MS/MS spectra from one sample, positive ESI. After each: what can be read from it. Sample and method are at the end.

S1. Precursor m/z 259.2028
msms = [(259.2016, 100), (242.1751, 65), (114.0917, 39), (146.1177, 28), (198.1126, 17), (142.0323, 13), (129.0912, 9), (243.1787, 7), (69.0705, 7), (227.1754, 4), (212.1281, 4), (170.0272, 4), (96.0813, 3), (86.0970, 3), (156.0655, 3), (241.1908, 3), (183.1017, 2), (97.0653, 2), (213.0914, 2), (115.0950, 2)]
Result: Ion C13H27N2O3+, likely [M+H]+ of C13H26N2O3; structure open. Confidence 0.95. Retention time: 224 s.
Peak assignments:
69.0705 C5H9+
86.0970 C5H12N+
96.0813 C6H10N+
114.0917 C6H12NO+
129.0912 C7H13O2+
146.1177 C7H16NO2+
227.1754 C12H23N2O2+ loss of CH4O
241.1908 C13H25N2O2+ loss of H2O
242.1751 C13H24NO3+ loss of NH3
259.2016 C13H27N2O3+ precursor
Possible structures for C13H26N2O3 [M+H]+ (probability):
methyl 6-(6-aminohexanoylamino)hexanoate, COC(=O)CCCCCNC(=O)CCCCCN (in silico) (12%)
none of these (88%)

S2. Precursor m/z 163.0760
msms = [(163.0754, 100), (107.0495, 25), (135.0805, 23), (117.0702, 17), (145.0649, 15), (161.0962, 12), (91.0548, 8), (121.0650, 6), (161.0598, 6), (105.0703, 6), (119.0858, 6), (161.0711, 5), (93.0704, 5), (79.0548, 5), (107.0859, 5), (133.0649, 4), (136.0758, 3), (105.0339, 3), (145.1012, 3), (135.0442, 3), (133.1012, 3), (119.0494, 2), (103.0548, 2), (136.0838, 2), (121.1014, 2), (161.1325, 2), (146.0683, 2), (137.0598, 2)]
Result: Composition C10H11O2+; not identified further. Confidence 1.00. Retention time: 226 s.
Peak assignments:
79.0548 C6H7+ loss of C4H4O2
91.0548 C7H7+ loss of C3H4O2
93.0704 C7H9+ loss of C3H2O2
103.0548 C8H7+ loss of C2H4O2
105.0339 C7H5O+ loss of C3H6O
105.0703 C8H9+ loss of C2H2O2
107.0495 C7H7O+ loss of C3H4O
107.0859 C8H11+ loss of C2O2
117.0702 C9H9+ loss of CH2O2
119.0494 C8H7O+ loss of C2H4O
119.0858 C9H11+ loss of CO2
121.0650 C8H9O+ loss of C2H2O
133.0649 C9H9O+ loss of CH2O
135.0442 C8H7O2+ loss of C2H4
135.0805 C9H11O+ loss of CO
137.0598 C8H9O2+ loss of C2H2
145.0649 C10H9O+ loss of H2O
163.0754 C10H11O2+ precursor

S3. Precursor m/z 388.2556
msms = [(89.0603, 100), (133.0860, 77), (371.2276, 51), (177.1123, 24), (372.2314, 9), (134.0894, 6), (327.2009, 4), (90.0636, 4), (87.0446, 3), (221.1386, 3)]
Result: Best structure, with high confidence: Octaethylene glycol, OCCOCCOCCOCCOCCOCCOCCOCCO (C16H34O9, [M+NH4]+). Likely class: Organooxygen compounds. Confidence 0.91. Retention time: 226 s.
Peak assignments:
89.0603 C4H9O2+
133.0860 C6H13O3+
177.1123 C8H17O4+
327.2009 C14H31O8+ loss of C2H7NO
371.2276 C16H35O9+ loss of NH3
Possible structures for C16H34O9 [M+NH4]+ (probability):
Octaethylene glycol, OCCOCCOCCOCCOCCOCCOCCOCCO (91%)
none of these (9%)

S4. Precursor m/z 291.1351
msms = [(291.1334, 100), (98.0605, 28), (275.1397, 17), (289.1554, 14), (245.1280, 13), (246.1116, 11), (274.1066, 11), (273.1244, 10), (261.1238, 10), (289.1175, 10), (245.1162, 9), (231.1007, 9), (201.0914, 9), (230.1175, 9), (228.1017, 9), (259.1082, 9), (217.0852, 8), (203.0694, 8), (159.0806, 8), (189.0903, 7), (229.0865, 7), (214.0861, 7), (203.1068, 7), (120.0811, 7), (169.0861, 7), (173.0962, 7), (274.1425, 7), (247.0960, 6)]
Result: Composition C15H19N2O4+; not identified further. Confidence 0.96. Retention time: 227 s.
Peak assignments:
98.0605 C5H8NO+
120.0811 C8H10N+
159.0806 C11H11O+
169.0861 C9H13O3+
173.0962 C12H13O+
189.0903 C12H13O2+
201.0914 C13H13O2+ loss of C2H6N2O2
203.1068 C13H15O2+ loss of C2H4N2O2
214.0861 C13H12NO2+ loss of C2H7NO2
217.0852 C13H13O3+ loss of C2H6N2O
228.1017 C14H14NO2+ loss of CH5NO2
229.0865 C14H13O3+ loss of CH6N2O
230.1175 C14H16NO2+ loss of CH3NO2
245.1280 C14H17N2O2+ loss of CH2O2
246.1116 C14H16NO3+ loss of CH3NO
247.0960 C14H15O4+ loss of CH4N2
259.1082 C14H15N2O3+ loss of CH4O
261.1238 C14H17N2O3+ loss of CH2O
273.1244 C15H17N2O3+ loss of H2O
274.1066 C15H16NO4+ loss of NH3
291.1334 C15H19N2O4+ precursor

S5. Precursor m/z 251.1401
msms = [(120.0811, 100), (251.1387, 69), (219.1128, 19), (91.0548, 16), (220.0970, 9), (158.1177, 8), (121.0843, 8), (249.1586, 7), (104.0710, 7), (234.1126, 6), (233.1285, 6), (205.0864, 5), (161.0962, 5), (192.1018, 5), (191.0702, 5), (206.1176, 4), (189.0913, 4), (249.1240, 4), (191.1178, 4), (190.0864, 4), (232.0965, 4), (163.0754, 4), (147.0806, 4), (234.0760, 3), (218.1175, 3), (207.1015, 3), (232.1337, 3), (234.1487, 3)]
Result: Composition C13H19N2O3+; not identified further. Likely class: Carboxylic acids and derivatives. Confidence 1.00. Retention time: 227 s.
Peak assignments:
91.0548 C7H7+
104.0710 C4H10NO2+
120.0811 C8H10N+
158.1177 C8H16NO2+ loss of C5H3NO
161.0962 C11H13O+ loss of C2H6N2O2
189.0913 C12H13O2+ loss of CH6N2O
191.0702 C11H11O3+ loss of C2H8N2
191.1178 C11H15N2O+ loss of C2H4O2
192.1018 C11H14NO2+ loss of C2H5NO
205.0864 C12H13O3+ loss of CH6N2
206.1176 C12H16NO2+ loss of CH3NO
219.1128 C12H15N2O2+ loss of CH4O
220.0970 C12H14NO3+ loss of CH5N
233.1285 C13H17N2O2+ loss of H2O
234.1126 C13H16NO3+ loss of NH3
251.1387 C13H19N2O3+ precursor

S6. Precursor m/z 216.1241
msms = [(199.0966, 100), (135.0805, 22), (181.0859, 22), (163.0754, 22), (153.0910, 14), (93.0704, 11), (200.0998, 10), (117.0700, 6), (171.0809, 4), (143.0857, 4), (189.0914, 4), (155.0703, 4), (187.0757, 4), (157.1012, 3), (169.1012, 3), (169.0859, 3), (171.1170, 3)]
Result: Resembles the [M+NH4]+ spectrum of Isolactarorufin (CC1(C)CC2C(C1)C(C)(O)C13CC1(COC3=O)C2O, m/z 284.1856); the precursor differs by -C5H8. That gives C10H14O4 ([M+NH4]+). The scaffold is a hypothesis. Retention time: 229 s.
Peak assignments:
93.0704 C7H9+
117.0700 C9H9+ loss of CH9NO4
135.0805 C9H11O+ loss of CH7NO3
153.0910 C9H13O2+ loss of CH5NO2
163.0754 C10H11O2+ loss of 2 H2O + NH3
181.0859 C10H13O3+ loss of H2O + NH3
199.0966 C10H15O4+ loss of NH3

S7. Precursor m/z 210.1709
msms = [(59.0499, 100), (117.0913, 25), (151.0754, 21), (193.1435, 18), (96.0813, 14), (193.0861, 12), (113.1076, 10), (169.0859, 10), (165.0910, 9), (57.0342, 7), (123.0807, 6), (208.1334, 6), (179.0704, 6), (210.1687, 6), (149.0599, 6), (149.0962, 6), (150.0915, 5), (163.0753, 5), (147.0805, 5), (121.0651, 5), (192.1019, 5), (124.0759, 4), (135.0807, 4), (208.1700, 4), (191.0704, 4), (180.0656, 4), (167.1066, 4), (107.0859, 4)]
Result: Ion C9H24NO4+, likely [M+NH4]+ of C9H20O4; structure open. Likely class: Organooxygen compounds. Confidence 0.95. Retention time: 229 s.
Peak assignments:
57.0342 C3H5O+
59.0499 C3H7O+
117.0913 C6H13O2+ loss of C3H11NO2
193.1435 C9H21O4+ loss of NH3
210.1687 C9H24NO4+ precursor

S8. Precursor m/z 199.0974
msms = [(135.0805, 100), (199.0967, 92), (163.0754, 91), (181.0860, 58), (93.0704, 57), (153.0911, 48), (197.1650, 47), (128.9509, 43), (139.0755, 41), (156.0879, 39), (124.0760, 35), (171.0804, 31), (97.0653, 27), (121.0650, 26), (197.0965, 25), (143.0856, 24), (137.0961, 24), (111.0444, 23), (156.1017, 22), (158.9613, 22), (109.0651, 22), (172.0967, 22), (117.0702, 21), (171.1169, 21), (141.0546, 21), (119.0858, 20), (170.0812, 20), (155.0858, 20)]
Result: Composition C10H15O4+; not identified further. Confidence 0.99. Retention time: 231 s.
Peak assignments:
93.0704 C7H9+
97.0653 C6H9O+
109.0651 C7H9O+ loss of C3H6O3
111.0444 C6H7O2+ loss of C4H8O2
117.0702 C9H9+ loss of CH6O4
119.0858 C9H11+ loss of CH4O4
121.0650 C8H9O+ loss of C2H6O3
135.0805 C9H11O+ loss of CH2O2 + H2O
137.0961 C9H13O+ loss of CH2O3
139.0755 C8H11O2+ loss of C2H4O2
141.0546 C7H9O3+ loss of C3H6O
153.0911 C9H13O2+ loss of CH2O2
163.0754 C10H11O2+ loss of 2 H2O
181.0860 C10H13O3+ loss of H2O
199.0967 C10H15O4+ precursor
Possible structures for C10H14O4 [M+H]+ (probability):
Stagonolide d, CC1OC(=O)CCC(O)C=CC2OC12 (13%)
CC1CC2CCC(O)C(O)=C2C(=O)O1 (7%)
none of these (80%)

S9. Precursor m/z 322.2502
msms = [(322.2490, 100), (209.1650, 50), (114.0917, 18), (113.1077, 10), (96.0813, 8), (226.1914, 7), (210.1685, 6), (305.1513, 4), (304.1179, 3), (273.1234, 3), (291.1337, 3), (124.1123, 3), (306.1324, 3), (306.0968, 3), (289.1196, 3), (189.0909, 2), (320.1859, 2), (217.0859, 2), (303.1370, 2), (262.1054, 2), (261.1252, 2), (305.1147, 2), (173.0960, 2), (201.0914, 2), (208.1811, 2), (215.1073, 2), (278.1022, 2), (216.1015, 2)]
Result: Composition C18H32N3O2+; not identified further. This ion alone may not settle the call. Confidence 0.96. Retention time: 231 s.
Peak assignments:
96.0813 C6H10N+
113.1077 C6H13N2+
114.0917 C6H12NO+
124.1123 C8H14N+
209.1650 C12H21N2O+
226.1914 C12H24N3O+ loss of C6H8O
322.2490 C18H32N3O2+ precursor

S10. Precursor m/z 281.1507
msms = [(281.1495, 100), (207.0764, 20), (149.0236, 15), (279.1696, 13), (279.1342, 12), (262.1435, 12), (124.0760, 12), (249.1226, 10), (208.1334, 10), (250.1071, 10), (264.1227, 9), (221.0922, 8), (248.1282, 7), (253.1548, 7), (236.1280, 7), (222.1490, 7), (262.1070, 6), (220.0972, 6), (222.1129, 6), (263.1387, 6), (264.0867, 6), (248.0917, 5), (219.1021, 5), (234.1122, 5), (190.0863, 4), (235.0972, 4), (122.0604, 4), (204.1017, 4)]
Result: Composition C14H21N2O4+; not identified further. Confidence 0.95. Retention time: 235 s.
Peak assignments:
122.0604 C7H8NO+
124.0760 C7H10NO+
149.0236 C8H5O3+
190.0863 C11H12NO2+ loss of C3H9NO2
204.1017 C12H14NO2+ loss of C2H7NO2
207.0764 C10H11N2O3+ loss of C4H10O
208.1334 C12H18NO2+ loss of C2H3NO2
219.1021 C13H15O3+ loss of CH6N2O
220.0972 C12H14NO3+ loss of C2H7NO
221.0922 C11H13N2O3+ loss of C3H8O
222.1129 C12H16NO3+ loss of C2H5NO
222.1490 C13H20NO2+ loss of CHNO2
234.1122 C13H16NO3+ loss of CH5NO
235.0972 C13H15O4+ loss of CH6N2
236.1280 C13H18NO3+ loss of CH3NO
249.1226 C13H17N2O3+ loss of CH4O
250.1071 C13H16NO4+ loss of CH5N
253.1548 C13H21N2O3+ loss of CO
263.1387 C14H19N2O3+ loss of H2O
264.1227 C14H18NO4+ loss of NH3
281.1495 C14H21N2O4+ precursor

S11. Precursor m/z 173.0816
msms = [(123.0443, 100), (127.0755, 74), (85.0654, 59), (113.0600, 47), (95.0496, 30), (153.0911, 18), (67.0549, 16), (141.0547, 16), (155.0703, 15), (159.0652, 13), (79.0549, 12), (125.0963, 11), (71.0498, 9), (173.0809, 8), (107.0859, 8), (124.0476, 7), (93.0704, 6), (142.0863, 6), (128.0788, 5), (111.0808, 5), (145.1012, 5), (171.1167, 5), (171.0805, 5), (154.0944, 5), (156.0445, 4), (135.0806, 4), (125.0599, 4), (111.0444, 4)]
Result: Composition C8H13O4+; not identified further. Confidence 1.00. Retention time: 235 s.
Peak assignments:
67.0549 C5H7+
71.0498 C4H7O+
79.0549 C6H7+ loss of C2H6O4
85.0654 C5H9O+ loss of C3H4O3
93.0704 C7H9+ loss of CH4O4
95.0496 C6H7O+ loss of C2H6O3
111.0808 C7H11O+ loss of CH2O3
113.0600 C6H9O2+ loss of C2H4O2
123.0443 C7H7O2+ loss of CH6O2
127.0755 C7H11O2+ loss of CH2O2
141.0547 C7H9O3+ loss of CH4O
155.0703 C8H11O3+ loss of H2O
159.0652 C7H11O4+ loss of CH2
173.0809 C8H13O4+ precursor

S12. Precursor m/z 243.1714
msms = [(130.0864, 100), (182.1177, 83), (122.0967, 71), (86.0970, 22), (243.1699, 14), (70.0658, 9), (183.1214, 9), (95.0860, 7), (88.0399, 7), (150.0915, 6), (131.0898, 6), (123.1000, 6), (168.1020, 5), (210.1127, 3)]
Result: Ion C12H23N2O3+, likely [M+H]+ of C12H22N2O3; structure open. Likely class: Carboxylic acids and derivatives. Confidence 0.92. Retention time: 235 s.
Peak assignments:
70.0658 C4H8N+
86.0970 C5H12N+
88.0399 C3H6NO2+
95.0860 C7H11+
122.0967 C8H12N+
130.0864 C6H12NO2+
150.0915 C9H12NO+ loss of C3H11NO2
168.1020 C9H14NO2+ loss of C3H9NO
182.1177 C10H16NO2+ loss of C2H7NO
243.1699 C12H23N2O3+ precursor
Possible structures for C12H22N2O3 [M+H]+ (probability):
CCC(C)C(N)C(=O)N1CCCC1C(=O)OC (in silico) (13%)
none of these (87%)

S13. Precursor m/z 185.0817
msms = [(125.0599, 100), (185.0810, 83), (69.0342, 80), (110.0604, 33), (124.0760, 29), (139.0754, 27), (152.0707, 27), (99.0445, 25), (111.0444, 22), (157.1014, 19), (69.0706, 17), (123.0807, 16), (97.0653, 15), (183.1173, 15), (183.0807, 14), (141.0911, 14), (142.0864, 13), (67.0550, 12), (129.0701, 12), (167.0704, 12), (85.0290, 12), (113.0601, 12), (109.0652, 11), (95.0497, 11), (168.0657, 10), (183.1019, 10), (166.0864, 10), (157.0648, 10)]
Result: Composition C9H13O4+; not identified further. Confidence 0.99. Retention time: 236 s.
Peak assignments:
67.0550 C5H7+
69.0342 C4H5O+
69.0706 C5H9+
85.0290 C4H5O2+
95.0497 C6H7O+ loss of C3H6O3
97.0653 C6H9O+ loss of C3H4O3
99.0445 C5H7O2+ loss of C4H6O2
109.0652 C7H9O+ loss of C2H4O3
111.0444 C6H7O2+ loss of C3H6O2
113.0601 C6H9O2+ loss of C3H4O2
123.0807 C8H11O+ loss of CH2O3
125.0599 C7H9O2+ loss of C2H4O2
139.0754 C8H11O2+ loss of CH2O2
141.0911 C8H13O2+ loss of CO2
167.0704 C9H11O3+ loss of H2O
185.0810 C9H13O4+ precursor
Possible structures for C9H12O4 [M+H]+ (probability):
nonane-2,3,6,8-tetrone, CC(=O)CC(=O)CCC(=O)C(C)=O (19%)
methyl 2-hydroxy-6-methyl-4-oxocyclohex-2-ene-1-carboxylate, COC(=O)C1C(O)=CC(=O)CC1C (6%)
none of these (75%)

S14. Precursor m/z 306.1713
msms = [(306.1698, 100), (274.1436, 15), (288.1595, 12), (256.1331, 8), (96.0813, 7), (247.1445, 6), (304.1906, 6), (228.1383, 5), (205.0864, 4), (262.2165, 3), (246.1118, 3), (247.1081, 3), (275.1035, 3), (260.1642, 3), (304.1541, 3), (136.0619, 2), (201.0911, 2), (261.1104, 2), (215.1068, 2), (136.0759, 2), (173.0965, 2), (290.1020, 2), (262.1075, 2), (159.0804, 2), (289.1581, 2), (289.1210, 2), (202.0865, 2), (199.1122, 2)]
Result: Composition C17H24NO4+; not identified further. Confidence 0.99. Retention time: 238 s.
Peak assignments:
96.0813 C6H10N+
136.0759 C8H10NO+
159.0804 C11H11O+
173.0965 C12H13O+
199.1122 C14H15O+
201.0911 C13H13O2+
202.0865 C12H12NO2+
205.0864 C12H13O3+
215.1068 C14H15O2+ loss of C3H9NO2
228.1383 C15H18NO+ loss of C2H6O3
246.1118 C14H16NO3+ loss of C3H8O
256.1331 C16H18NO2+ loss of CH6O2
260.1642 C16H22NO2+ loss of CH2O2
262.1075 C14H16NO4+ loss of C3H8
274.1436 C16H20NO3+ loss of CH4O
288.1595 C17H22NO3+ loss of H2O
306.1698 C17H24NO4+ precursor
Possible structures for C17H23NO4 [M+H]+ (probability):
COC1CC=C2CCN3CCCC4(O)COC(=O)C=C4C23C1 (13%)
COC1CC=C2CCN3CCCC4(CO)OC(=O)C=C4C23C1 (3%)
none of these (84%)

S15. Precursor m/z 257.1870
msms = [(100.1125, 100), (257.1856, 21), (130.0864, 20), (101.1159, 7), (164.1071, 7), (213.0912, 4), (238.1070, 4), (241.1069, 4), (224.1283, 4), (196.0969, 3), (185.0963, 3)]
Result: Ion C13H25N2O3+, likely [M+H]+ of C13H24N2O3; structure open. Likely class: Carboxylic acids and derivatives. Confidence 0.96. Retention time: 238 s.
Peak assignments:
100.1125 C6H14N+
130.0864 C6H12NO2+
164.1071 C10H14NO+ loss of C3H11NO2
257.1856 C13H25N2O3+ precursor

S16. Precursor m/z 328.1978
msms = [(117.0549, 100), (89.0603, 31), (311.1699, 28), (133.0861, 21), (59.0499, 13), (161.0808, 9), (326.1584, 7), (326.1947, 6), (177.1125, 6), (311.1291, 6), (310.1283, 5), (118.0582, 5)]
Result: Ion C13H30NO8+, likely [M+NH4]+ of C13H26O8; structure open. Confidence 0.96. Retention time: 239 s.
Peak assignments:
59.0499 C3H7O+
89.0603 C4H9O2+
117.0549 C5H9O3+
133.0861 C6H13O3+
161.0808 C7H13O4+
177.1125 C8H17O4+
311.1699 C13H27O8+ loss of NH3
Possible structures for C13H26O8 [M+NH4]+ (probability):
O=COCCOCCOCCOCCOCCOCCO (45%)
COC(=O)COCCOCCOCCOCCOCCO (11%)
none of these (44%)

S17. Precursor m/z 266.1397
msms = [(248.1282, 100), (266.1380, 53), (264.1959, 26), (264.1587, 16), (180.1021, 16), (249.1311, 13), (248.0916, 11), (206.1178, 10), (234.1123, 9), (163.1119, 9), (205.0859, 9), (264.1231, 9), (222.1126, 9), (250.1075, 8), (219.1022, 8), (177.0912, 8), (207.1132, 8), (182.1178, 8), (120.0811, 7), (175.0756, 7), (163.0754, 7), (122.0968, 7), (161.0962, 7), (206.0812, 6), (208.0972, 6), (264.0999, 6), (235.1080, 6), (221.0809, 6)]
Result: Composition C14H20NO4+; not identified further. Confidence 0.99. Retention time: 239 s.
Peak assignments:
120.0811 C8H10N+
122.0968 C8H12N+
161.0962 C11H13O+
163.0754 C10H11O2+
163.1119 C11H15O+
175.0756 C11H11O2+ loss of C3H9NO2
177.0912 C11H13O2+ loss of C3H7NO2
180.1021 C10H14NO2+ loss of C4H6O2
182.1178 C10H16NO2+ loss of C4H4O2
205.0859 C12H13O3+ loss of C2H7NO
206.0812 C11H12NO3+ loss of C3H8O
206.1178 C12H16NO2+ loss of C2H4O2
208.0972 C11H14NO3+ loss of C3H6O
219.1022 C13H15O3+ loss of CH5NO
221.0809 C12H13O4+ loss of C2H7N
222.1126 C12H16NO3+ loss of C2H4O
234.1123 C13H16NO3+ loss of CH4O
248.1282 C14H18NO3+ loss of H2O
250.1075 C13H16NO4+ loss of CH4
266.1380 C14H20NO4+ precursor

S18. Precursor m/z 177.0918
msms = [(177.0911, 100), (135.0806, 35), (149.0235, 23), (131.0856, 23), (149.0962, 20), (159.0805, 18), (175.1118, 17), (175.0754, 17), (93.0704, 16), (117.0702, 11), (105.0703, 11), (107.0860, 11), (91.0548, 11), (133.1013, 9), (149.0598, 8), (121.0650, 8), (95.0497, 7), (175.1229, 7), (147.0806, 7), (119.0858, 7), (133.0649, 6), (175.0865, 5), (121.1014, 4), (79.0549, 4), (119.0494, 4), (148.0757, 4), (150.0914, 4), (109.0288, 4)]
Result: Composition C11H13O2+; not identified further. May be an in-source fragment. Confidence 1.00. Retention time: 241 s.
Peak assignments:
79.0549 C6H7+ loss of C5H6O2
91.0548 C7H7+ loss of C4H6O2
93.0704 C7H9+ loss of C4H4O2
95.0497 C6H7O+ loss of C5H6O
105.0703 C8H9+ loss of C3H4O2
107.0860 C8H11+ loss of C3H2O2
109.0288 C6H5O2+ loss of C5H8
117.0702 C9H9+ loss of C2H4O2
119.0494 C8H7O+ loss of C3H6O
119.0858 C9H11+ loss of C2H2O2
121.0650 C8H9O+ loss of C3H4O
131.0856 C10H11+ loss of CH2O2
133.0649 C9H9O+ loss of C2H4O
133.1013 C10H13+ loss of CO2
135.0806 C9H11O+ loss of C2H2O
147.0806 C10H11O+ loss of CH2O
149.0598 C9H9O2+ loss of C2H4
149.0962 C10H13O+ loss of CO
159.0805 C11H11O+ loss of H2O
177.0911 C11H13O2+ precursor

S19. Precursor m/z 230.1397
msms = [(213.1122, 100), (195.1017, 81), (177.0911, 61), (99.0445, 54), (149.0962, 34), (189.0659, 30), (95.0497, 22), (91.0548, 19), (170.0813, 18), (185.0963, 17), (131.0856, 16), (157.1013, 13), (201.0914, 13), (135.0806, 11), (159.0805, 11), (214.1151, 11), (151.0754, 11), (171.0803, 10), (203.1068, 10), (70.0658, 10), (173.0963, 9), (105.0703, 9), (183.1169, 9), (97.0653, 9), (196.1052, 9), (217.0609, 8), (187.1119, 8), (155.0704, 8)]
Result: Composition C11H20NO4+; not identified further. Confidence 1.00. Retention time: 241 s.
Peak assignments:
91.0548 C7H7+
95.0497 C6H7O+
97.0653 C6H9O+
99.0445 C5H7O2+
105.0703 C8H9+
131.0856 C10H11+ loss of CH9NO4
135.0806 C9H11O+ loss of C2H9NO3
149.0962 C10H13O+ loss of CH7NO3
151.0754 C9H11O2+ loss of C2H9NO2
155.0704 C8H11O3+ loss of C3H9NO
159.0805 C11H11O+ loss of H9NO3
170.0813 C8H12NO3+ loss of C3H8O
177.0911 C11H13O2+ loss of 2 H2O + NH3
195.1017 C11H15O3+ loss of H2O + NH3
213.1122 C11H17O4+ loss of NH3

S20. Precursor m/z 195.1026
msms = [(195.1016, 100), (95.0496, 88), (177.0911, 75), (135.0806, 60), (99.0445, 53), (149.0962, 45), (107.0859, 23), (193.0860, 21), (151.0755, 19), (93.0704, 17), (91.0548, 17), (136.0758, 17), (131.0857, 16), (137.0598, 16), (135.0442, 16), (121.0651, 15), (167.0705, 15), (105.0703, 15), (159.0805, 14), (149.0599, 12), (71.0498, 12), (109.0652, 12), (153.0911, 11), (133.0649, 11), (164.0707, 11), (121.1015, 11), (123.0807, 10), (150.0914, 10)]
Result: Composition C11H15O3+; not identified further. Confidence 1.00. Co-elutes with S19, which gives this ion as a fragment: possibly formed in the source. Retention time: 241 s.
Peak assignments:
71.0498 C4H7O+
91.0548 C7H7+
93.0704 C7H9+
95.0496 C6H7O+
99.0445 C5H7O2+ loss of C6H8O
105.0703 C8H9+ loss of C3H6O3
107.0859 C8H11+ loss of C3H4O3
109.0652 C7H9O+ loss of C4H6O2
121.0651 C8H9O+ loss of C3H6O2
123.0807 C8H11O+ loss of C3H4O2
131.0857 C10H11+ loss of CH2O2 + H2O
133.0649 C9H9O+ loss of C2H6O2
135.0442 C8H7O2+ loss of C3H8O
135.0806 C9H11O+ loss of C2H4O2
137.0598 C8H9O2+ loss of C3H6O
149.0599 C9H9O2+ loss of C2H6O
149.0962 C10H13O+ loss of CH2O2
151.0755 C9H11O2+ loss of C2H4O
153.0911 C9H13O2+ loss of C2H2O
159.0805 C11H11O+ loss of 2 H2O
167.0705 C9H11O3+ loss of C2H4
177.0911 C11H13O2+ loss of H2O
195.1016 C11H15O3+ precursor

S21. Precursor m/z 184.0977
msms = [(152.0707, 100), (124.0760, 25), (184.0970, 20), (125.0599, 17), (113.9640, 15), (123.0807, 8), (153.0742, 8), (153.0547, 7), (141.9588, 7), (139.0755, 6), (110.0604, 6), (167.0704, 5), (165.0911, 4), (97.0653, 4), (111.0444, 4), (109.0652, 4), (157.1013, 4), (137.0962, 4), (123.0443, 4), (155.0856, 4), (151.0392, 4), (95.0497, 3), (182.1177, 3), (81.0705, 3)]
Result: Composition C9H14NO3+; not identified further. Confidence 1.00. Retention time: 241 s.
Peak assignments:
97.0653 C6H9O+ loss of C3H5NO2
109.0652 C7H9O+ loss of C2H5NO2
110.0604 C6H8NO+ loss of C3H6O2
111.0444 C6H7O2+ loss of C3H7NO
123.0807 C8H11O+ loss of CH3NO2
124.0760 C7H10NO+ loss of C2H4O2
125.0599 C7H9O2+ loss of C2H5NO
139.0755 C8H11O2+ loss of CH3NO
152.0707 C8H10NO2+ loss of CH4O
153.0547 C8H9O3+ loss of CH5N
167.0704 C9H11O3+ loss of NH3
184.0970 C9H14NO3+ precursor

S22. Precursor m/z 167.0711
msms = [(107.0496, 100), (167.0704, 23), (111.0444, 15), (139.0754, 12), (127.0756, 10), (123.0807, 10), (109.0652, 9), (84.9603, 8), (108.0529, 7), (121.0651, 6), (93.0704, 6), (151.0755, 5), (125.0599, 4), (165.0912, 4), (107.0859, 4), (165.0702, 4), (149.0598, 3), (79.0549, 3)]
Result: Composition C9H11O3+; not identified further. Confidence 1.00. Retention time: 242 s.
Peak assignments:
93.0704 C7H9+ loss of C2H2O3
107.0496 C7H7O+ loss of C2H4O2
109.0652 C7H9O+ loss of C2H2O2
111.0444 C6H7O2+ loss of C3H4O
121.0651 C8H9O+ loss of CH2O2
123.0807 C8H11O+ loss of CO2
125.0599 C7H9O2+ loss of C2H2O
139.0754 C8H11O2+ loss of CO
167.0704 C9H11O3+ precursor

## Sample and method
Listed for the study as a whole: Synechococcus, environmental samples
Acquired on: Q Exactive HF-X
Preparation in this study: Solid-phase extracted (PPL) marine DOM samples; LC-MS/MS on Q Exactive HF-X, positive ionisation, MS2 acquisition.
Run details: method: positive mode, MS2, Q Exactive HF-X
Dataset: DOM Interlab-LCMS 2021 - lab 18
Repository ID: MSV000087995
